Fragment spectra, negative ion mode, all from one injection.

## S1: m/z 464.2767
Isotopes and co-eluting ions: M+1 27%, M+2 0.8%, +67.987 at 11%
Mz=464.276 relInt=10 ann=C22H43NO7P- precursor
Mz=269.239 relInt=3
Mz=268.236 relInt=16
Mz=267.233 relInt=100 ann=C17H31O2-
Mz=196.038 relInt=6 ann=C5H11NO5P-
Lipid: LPE 17:1 (C22H44NO7P, [M-H]-). tR 518 s. CE 15.

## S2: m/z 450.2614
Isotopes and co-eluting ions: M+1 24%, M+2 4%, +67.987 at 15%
Mz=450.261 relInt=6 ann=C21H41NO7P- precursor
Mz=254.220 relInt=21
Mz=253.216 relInt=100 ann=C16H29O2-
Mz=196.037 relInt=2
Level 3: LPE 16:1 | C21H42NO7P | [M-H]-. tR 498 s. CE 15.

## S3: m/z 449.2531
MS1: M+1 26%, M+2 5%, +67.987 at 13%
Mz=449.253 relInt=100 ann=C25H37O7- precursor
Mz=432.244 relInt=1
Mz=431.243 relInt=3 ann=C25H35O6- (H2O lost)
Mz=389.230 relInt=1
Mz=271.206 relInt=2
Mz=253.217 relInt=1
Mz=175.024 relInt=1 ann=C6H7O6-
Mz=157.016 relInt=1 ann=C6H5O5-
Mz=129.018 relInt=1
Mz=113.024 relInt=3 ann=C5H5O3-
Mz=95.014 relInt=1 ann=C5H3O2-
Mz=85.030 relInt=2 ann=C4H5O2-
Mz=75.009 relInt=1 ann=C2H3O3-
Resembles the [M-H]- spectrum of Androsterone glucuronide (CC12CCC3C(CCC4CC(OC5OC(C(=O)O)C(O)C(O)C5O)CCC43C)C1CCC2=O, m/z 465.2494); the precursor differs by -O. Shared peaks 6, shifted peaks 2. So [M-H]- of C25H38O7. The formula is firmer than the structure. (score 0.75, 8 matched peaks). tR 501 s. CE 15.

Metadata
Mass spectrometer: Waters SYNAPT G2-S
